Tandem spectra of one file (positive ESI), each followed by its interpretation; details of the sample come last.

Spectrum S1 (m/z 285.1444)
W up to 8%: [268.118,268.081,267.135 [C13H19N2O4+],267.100,239.103 [C11H15N2O4+],206.081 [C11H12NO3+],156.077,152.095 [C8H12N2O+•],138.079 [C7H10N2O+•],125.108 [C7H13N2+],123.092 [C7H11N2+],123.006,97.029 [C5H5O2+],85.029 [C4H5O2+],84.045 [C4H6NO+]]
M 8 to 33%: [182.082 [C9H12NO3+],153.103 [C8H13N2O+]]
S over 33%: [285.145 [C13H21N2O5+ (precursor)]]
What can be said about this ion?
Composition C13H21N2O5+; not identified further. RT 3.2 min.

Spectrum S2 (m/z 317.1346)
M 8 to 33%: [300.146,299.126 [C13H19N2O6+],277.002,253.119 [C12H17N2O4+],253.083 [C11H13N2O5+],239.102,234.991,185.093 [C8H13N2O3+],173.093 [C7H13N2O3+],167.082 [C8H11N2O2+],127.039 [C6H7O3+],97.029 [C5H5O2+],85.029 [C4H5O2+],73.029 [C3H5O2+],70.066 [C4H8N+]]
S over 33%: [317.136 [C13H21N2O7+ (precursor)],271.129 [C12H19N2O5+],142.087 [C7H12NO2+]]
Which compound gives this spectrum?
Composition C13H21N2O7+; not identified further. RT 3.3 min.

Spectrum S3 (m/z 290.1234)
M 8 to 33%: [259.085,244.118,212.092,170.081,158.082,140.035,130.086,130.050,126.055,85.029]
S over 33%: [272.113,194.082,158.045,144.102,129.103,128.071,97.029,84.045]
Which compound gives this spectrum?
No confident match or formula. RT 3.3 min.

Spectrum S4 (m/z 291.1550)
W up to 8%: [238.072,196.097 [C10H14NO3+],70.066 [C4H8N+]]
M 8 to 33%: [274.130 [C12H20NO6+],229.098,214.072 [C9H12NO5+],172.061 [C7H10NO4+],162.091 [C10H12NO+],130.087 [C6H12NO2+],127.040 [C6H7O3+],98.097 [C6H12N+],97.029 [C5H5O2+],85.029 [C4H5O2+],84.082 [C5H10N+],84.045 [C4H6NO+],81.034 [C5H5O+]]
S over 33%: [144.102 [C7H14NO2+],130.050 [C5H8NO3+]]
Which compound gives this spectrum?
Composition C12H23N2O6+; not identified further. RT 3.3 min.

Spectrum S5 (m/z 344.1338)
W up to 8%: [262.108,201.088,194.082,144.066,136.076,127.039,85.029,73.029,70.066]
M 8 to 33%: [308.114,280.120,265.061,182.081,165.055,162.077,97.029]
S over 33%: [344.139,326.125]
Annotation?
No confident match or formula. RT 3.3 min.

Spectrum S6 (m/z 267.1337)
W up to 8%: [250.116,249.090,249.062,224.988,206.978,182.978,97.029 [C5H5O2+],85.029 [C4H5O2+],84.082 [C5H10N+],60.045 [C2H6NO+]]
M 8 to 33%: [176.071 [C10H10NO2+],168.066 [C8H10NO3+],153.041,70.066 [C4H8N+]]
S over 33%: [267.135 [C13H19N2O4+ (precursor)],222.077 [C11H12NO4+],150.092 [C9H12NO+]]
Annotation?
Composition C13H19N2O4+; not identified further. RT 3.3 min.

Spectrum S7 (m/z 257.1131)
W up to 8%: [57.034 [C3H5O+]]
M 8 to 33%: [108.045 [C6H6NO+],73.029 [C3H5O2+]]
S over 33%: [126.055 [C6H8NO2+]]
What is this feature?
Composition C11H17N2O5+; not identified further. RT 3.3 min.

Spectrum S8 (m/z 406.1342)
W up to 8%: [388.173,319.138,228.100,192.066 [C10H10NO3+],180.066 [C9H10NO3+],127.040 [C6H7O3+],84.045 [C4H6NO+],70.066 [C4H8N+],57.034 [C3H5O+]]
M 8 to 33%: [342.166,274.093 [C11H16NO7+],142.050 [C6H8NO3+],73.029 [C3H5O2+]]
S over 33%: [256.082 [C11H14NO6+],238.072 [C11H12NO5+],226.072 [C10H12NO5+],130.050 [C5H8NO3+],97.029 [C5H5O2+]]
What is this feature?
Composition C16H24NO11+; not identified further. RT 3.3 min.

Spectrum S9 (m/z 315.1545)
M 8 to 33%: [298.129 [C14H20NO6+],297.148,297.110,216.101,198.113 [C10H16NO3+],182.117,180.103 [C10H14NO2+],168.066 [C8H10NO3+],154.087 [C8H12NO2+],97.029 [C5H5O2+],81.034 [C5H5O+],72.082 [C4H10N+],70.066 [C4H8N+]]
S over 33%: [315.158 [C14H23N2O6+ (precursor)],267.135 [C13H19N2O4+],251.103 [C12H15N2O4+],153.041,150.092 [C9H12NO+]]
Annotation?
Ion formula probably C14H23N2O6+. RT 3.4 min.

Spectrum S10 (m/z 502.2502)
W up to 8%: [448.226,418.211 [C20H28N5O5+],275.138,263.140 [C14H19N2O3+],188.092 [C8H14NO4+]]
M 8 to 33%: [387.152 [C15H23N4O8+],318.131 [C12H20N3O7+],293.152 [C15H21N2O4+],283.166 [C14H23N2O4+],235.145 [C13H19N2O2+],226.120 [C10H16N3O3+],198.124 [C9H16N3O2+],148.061 [C5H10NO4+],115.087 [C5H11N2O+],110.072 [C5H8N3+]]
S over 33%: [265.155 [C14H21N2O3+],156.077 [C6H10N3O2+],70.066 [C4H8N+]]
Best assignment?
C21H36N5O9+; most likely C21H35N5O9 as [M+H]+. No structure assigned. RT 3.4 min.

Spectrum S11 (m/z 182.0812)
W up to 8%: [164.071,123.092]
M 8 to 33%: [165.103,154.087,154.050,147.044 [C9H7O2+],123.045 [C7H7O2+],119.050 [C8H7O+]]
S over 33%: [182.081 [C9H12NO3+ (precursor)],165.055 [C9H9O3+],136.076 [C8H10NO+]]
What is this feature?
C9H11NO3, [M+H]+: Tyrosine or an isomer (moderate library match). NC(Cc1ccc(O)cc1)C(=O)O. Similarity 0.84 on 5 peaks. RT 3.4 min.

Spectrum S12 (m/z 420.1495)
W up to 8%: [258.098 [C11H16NO6+],115.040 [C5H7O3+],97.029 [C5H5O2+],85.029 [C4H5O2+],57.034 [C3H5O+]]
M 8 to 33%: [420.146,337.141,288.109 [C12H18NO7+],108.045 [C6H6NO+],73.029 [C3H5O2+]]
S over 33%: [126.055 [C6H8NO2+]]
Annotation?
C17H26NO11+; most likely C17H25NO11 as [M+H]+. No structure assigned. RT 3.4 min.

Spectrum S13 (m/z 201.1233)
W up to 8%: [183.078,165.103 [C9H13N2O+],84.045 [C4H6NO+],72.082 [C4H10N+]]
M 8 to 33%: [155.081 [C7H11N2O2+],70.066 [C4H8N+]]
S over 33%: [201.124 [C9H17N2O3+ (precursor)],183.113 [C9H15N2O2+],123.092 [C7H11N2+]]
Best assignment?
Composition C9H17N2O3+; not identified further. RT 3.5 min.

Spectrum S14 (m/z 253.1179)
W up to 8%: [236.092 [C12H14NO4+],235.109 [C12H15N2O3+],208.099,207.076 [C10H11N2O3+],163.123 [C10H15N2+],158.082 [C7H12NO3+],154.050 [C7H8NO3+],135.024,130.087 [C6H12NO2+],112.076 [C6H10NO+],97.029 [C5H5O2+],96.045 [C5H6NO+],84.082 [C5H10N+],72.081 [C4H10N+],70.066 [C4H8N+]]
M 8 to 33%: [193.134,150.092 [C9H12NO+]]
S over 33%: [253.118 [C12H17N2O4+ (precursor)]]
What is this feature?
Composition C12H17N2O4+; not identified further. RT 3.5 min.

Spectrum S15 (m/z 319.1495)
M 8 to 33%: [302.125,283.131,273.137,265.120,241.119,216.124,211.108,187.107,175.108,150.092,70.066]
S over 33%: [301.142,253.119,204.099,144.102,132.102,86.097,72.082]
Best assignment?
No annotation. RT 3.5 min.

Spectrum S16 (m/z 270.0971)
W up to 8%: [253.089,210.077 [C10H12NO4+],165.055 [C9H9O3+],124.040 [C6H6NO2+],123.044 [C7H7O2+],70.065 [C4H8N+]]
M 8 to 33%: [227.080 [C10H13NO5+•],224.092 [C11H14NO4+],184.117,183.113,87.045 [C4H7O2+]]
S over 33%: [270.098 [C12H16NO6+ (precursor)],252.087 [C12H14NO5+]]
Annotation?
Composition C12H16NO6+; not identified further. RT 3.5 min.

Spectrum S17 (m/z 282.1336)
W up to 8%: [265.121,264.125,237.088,222.077 [C11H12NO4+],194.081 [C10H12NO3+],179.090,137.046,120.066 [C4H10NO3+],97.029 [C5H5O2+],84.045 [C4H6NO+]]
M 8 to 33%: [264.097,236.099,193.135,111.045 [C6H7O2+],70.066 [C4H8N+]]
S over 33%: [282.134 [C14H20NO5+ (precursor)],136.076 [C8H10NO+],121.065 [C8H9O+]]
Annotation?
Composition C14H20NO5+; not identified further. RT 3.5 min.

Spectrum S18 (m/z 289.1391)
W up to 8%: [272.112,270.980,243.118,225.088 [C10H13N2O4+],223.109 [C11H15N2O3+],205.098 [C11H13N2O2+],189.103 [C11H13N2O+],175.087 [C10H11N2O+],158.082 [C7H12NO3+],127.087 [C6H11N2O+],109.077 [C6H9N2+]]
M 8 to 33%: [253.119 [C12H17N2O4+],235.109 [C12H15N2O3+],217.098 [C12H13N2O2+],211.108 [C10H15N2O3+],193.098 [C10H13N2O2+]]
S over 33%: [289.141 [C12H21N2O6+ (precursor)],271.129 [C12H19N2O5+]]
What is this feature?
C12H21N2O6+; most likely C12H20N2O6 as [M+H]+. No structure assigned. Likely class: Diazines. RT 3.5 min.
Structure candidates for C12H20N2O6 [M+H]+, most likely first: 4-[6-(2,3,4-trihydroxybutyl)pyrazin-2-yl]butane-1,2,3-triol, OCC(O)C(O)Cc1cncc(CC(O)C(O)CO)n1 0.13; 1-[5-(3,4-dihydroxybutyl)pyrazin-2-yl]butane-1,2,3,4-tetrol, OCC(O)CCc1cnc(C(O)C(O)C(O)CO)cn1 0.09; 4-[5-(2,3,4-trihydroxybutyl)pyrazin-2-yl]butane-1,2,3-triol, OCC(O)C(O)Cc1cnc(CC(O)C(O)CO)cn1 (in silico) 0.06; 1-[5-(4,4-dihydroxybutyl)pyrazin-2-yl]butane-1,2,3,4-tetrol, OCC(O)C(O)C(O)c1cnc(CCCC(O)O)cn1 0.03; none of these 0.69

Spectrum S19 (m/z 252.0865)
W up to 8%: [234.117,207.077,192.066 [C10H10NO3+],127.040 [C6H7O3+],110.072,96.045 [C5H6NO+],86.097,81.034 [C5H5O+],70.066 [C4H8N+],69.034 [C4H5O+]]
M 8 to 33%: [216.067 [C12H10NO3+],206.082 [C11H12NO3+],204.067 [C11H10NO3+],156.078,150.092 [C9H12NO+],97.029 [C5H5O2+]]
S over 33%: [252.088 [C12H14NO5+ (precursor)],234.076 [C12H12NO4+]]
Which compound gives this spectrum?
Composition C12H14NO5+; not identified further. RT 3.5 min.

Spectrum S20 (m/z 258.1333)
W up to 8%: [230.140 [C11H20NO4+],226.108 [C11H16NO4+],148.061 [C5H10NO4+],97.029 [C5H5O2+]]
M 8 to 33%: [240.088,212.129 [C11H18NO3+],158.118 [C8H16NO2+],155.082,130.051 [C5H8NO3+],117.055 [C5H9O3+],108.045 [C6H6NO+],101.024 [C4H5O3+],86.097 [C5H12N+],84.045 [C4H6NO+],73.029 [C3H5O2+],57.034 [C3H5O+]]
S over 33%: [258.135 [C12H20NO5+ (precursor)],126.056 [C6H8NO2+]]
Annotation?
Composition C12H20NO5+; not identified further. RT 3.6 min.

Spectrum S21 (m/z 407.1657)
W up to 8%: [239.104 [C11H15N2O4+],239.075,221.094 [C11H13N2O3+],131.054,97.029 [C5H5O2+],57.034 [C3H5O+]]
M 8 to 33%: [257.114 [C11H17N2O5+],245.114 [C10H17N2O5+],197.093 [C9H13N2O3+],130.050 [C5H8NO3+],73.029 [C3H5O2+]]
S over 33%: [275.125 [C11H19N2O6+]]
What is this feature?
C16H27N2O10+; most likely C16H26N2O10 as [M+H]+. No structure assigned. RT 3.6 min.

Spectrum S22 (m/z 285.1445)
W up to 8%: [239.104 [C11H15N2O4+],225.088 [C10H13N2O4+],195.113 [C10H15N2O2+],188.112,153.103 [C8H13N2O+],98.976,97.029 [C5H5O2+],81.034 [C5H5O+],72.082 [C4H10N+],71.069]
M 8 to 33%: [268.119 [C13H18NO5+],268.082,267.136,267.101,221.093 [C11H13N2O3+],142.087 [C7H12NO2+],70.066 [C4H8N+]]
S over 33%: [285.147 [C13H21N2O5+ (precursor)]]
Identity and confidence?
Composition C13H21N2O5+; not identified further. RT 3.6 min.

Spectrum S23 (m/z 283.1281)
W up to 8%: [196.098 [C10H14NO3+],173.093 [C7H13N2O3+],169.036]
M 8 to 33%: [266.103 [C13H16NO5+],266.061,265.120 [C13H17N2O4+],237.089 [C11H13N2O4+],193.135 [C11H17N2O+],137.046,136.076 [C8H10NO+],126.055 [C6H8NO2+],111.045 [C6H7O2+],97.029 [C5H5O2+],89.060 [C4H9O2+],81.034 [C5H5O+]]
S over 33%: [283.132 [C13H19N2O5+ (precursor)],187.108 [C8H15N2O3+],70.066 [C4H8N+]]
Best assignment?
Formula only (level 4): ion C13H19N2O5+; adduct uncertain. RT 3.6 min.

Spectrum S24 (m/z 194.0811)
W up to 8%: [176.071 [C10H10NO2+],166.087 [C9H12NO2+],159.045 [C10H7O2+],158.061 [C10H8NO+],148.076 [C9H10NO+],138.056 [C7H8NO2+],130.066 [C9H8N+],126.055 [C6H8NO2+],125.047,110.061 [C6H8NO+],98.061 [C5H8NO+],81.034 [C5H5O+],70.066 [C4H8N+]]
M 8 to 33%: [152.071 [C8H10NO2+],109.029 [C6H5O2+],86.061 [C4H8NO+],69.034 [C4H5O+]]
S over 33%: [194.082 [C10H12NO3+ (precursor)]]
What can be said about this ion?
Composition C10H12NO3+; not identified further. May be an in-source fragment. RT 3.6 min.

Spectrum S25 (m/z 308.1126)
M 8 to 33%: [260.092 [C14H14NO4+],214.087 [C13H12NO2+],202.071 [C8H12NO5+],184.061 [C8H10NO4+],156.066 [C7H10NO3+],147.045 [C9H7O2+],138.055 [C7H8NO2+],136.076 [C8H10NO+],123.045 [C7H7O2+],119.050 [C8H7O+],112.040 [C5H6NO2+]]
S over 33%: [308.114 [C15H18NO6+ (precursor)],262.107,165.055 [C9H9O3+],144.066 [C6H10NO3+],143.058,107.050 [C7H7O+],97.029 [C5H5O2+]]
Identity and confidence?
Composition C15H18NO6+; not identified further. Likely class: Carboxylic acids and derivatives. RT 3.7 min.

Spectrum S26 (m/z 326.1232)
M 8 to 33%: [262.108 [C14H16NO4+],260.092 [C14H14NO4+],194.082 [C10H12NO3+],161.069,147.045 [C9H7O2+],144.066 [C6H10NO3+],143.058,127.040 [C6H7O3+],123.045 [C7H7O2+],107.050 [C7H7O+],97.029 [C5H5O2+]]
S over 33%: [326.124 [C15H20NO7+ (precursor)],308.114 [C15H18NO6+],280.119 [C14H18NO5+],182.082 [C9H12NO3+],165.055 [C9H9O3+],148.076 [C9H10NO+],136.076 [C8H10NO+]]
Identity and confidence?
Composition C15H20NO7+; not identified further. RT 3.7 min.

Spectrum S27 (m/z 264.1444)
M 8 to 33%: [228.125 [C11H18NO4+],202.069,182.118 [C10H16NO2+],174.075,144.102 [C7H14NO2+],132.102 [C6H14NO2+],126.056 [C6H8NO2+],115.039 [C5H7O3+],104.054,97.029 [C5H5O2+],87.045 [C4H7O2+],86.097 [C5H12N+],85.029 [C4H5O2+],84.045 [C4H6NO+],73.029 [C3H5O2+]]
S over 33%: [246.135 [C11H20NO5+],218.140 [C10H20NO4+],200.128 [C10H18NO3+]]
Best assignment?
C11H22NO6+; most likely C11H21NO6 as [M+H]+. No structure assigned. RT 3.7 min.
Structure candidates for C11H21NO6 [M+H]+, most likely first: CC(C)CC(NCC(=O)C(O)C(O)CO)C(=O)O 0.39; none of these 0.61

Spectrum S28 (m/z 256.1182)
W up to 8%: [238.110,226.071 [C10H12NO5+],210.093,210.077 [C10H12NO4+],168.066 [C8H10NO3+],164.071 [C9H10NO2+],114.056 [C5H8NO2+],84.045 [C4H6NO+],70.066 [C4H8N+]]
M 8 to 33%: [256.122 [C12H18NO5+ (precursor)],238.073,228.104,192.065 [C10H10NO3+],182.097,142.050 [C6H8NO3+],130.050 [C5H8NO3+],127.040 [C6H7O3+]]
S over 33%: [97.029 [C5H5O2+]]
Identity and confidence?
Composition C12H18NO5+; not identified further. RT 3.7 min.

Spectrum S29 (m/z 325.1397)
M 8 to 33%: [325.140 [C15H21N2O6+ (precursor)],262.108 [C14H16NO4+],260.092 [C14H14NO4+],194.082 [C10H12NO3+],161.069,147.044 [C9H7O2+],144.066 [C6H10NO3+],143.058,127.039 [C6H7O3+],123.045 [C7H7O2+],107.050 [C7H7O+],97.029 [C5H5O2+]]
S over 33%: [308.114 [C15H18NO6+],280.119 [C14H18NO5+],182.082 [C9H12NO3+],165.055 [C9H9O3+],148.076 [C9H10NO+],136.076 [C8H10NO+]]
What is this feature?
Composition C15H21N2O6+; not identified further. RT 3.8 min.

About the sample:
Source given for the study: cereal vinegar sediment (food)
Mass spectrometer: Q Exactive HF-X
This injection: method: positive mode, HSS T3, Q Exactive HF-X; extract: 80% methanol; material: cereal vinegar sediment
Study: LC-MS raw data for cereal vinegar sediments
Tags: cereal vinegar sediment, LC-MS
Repository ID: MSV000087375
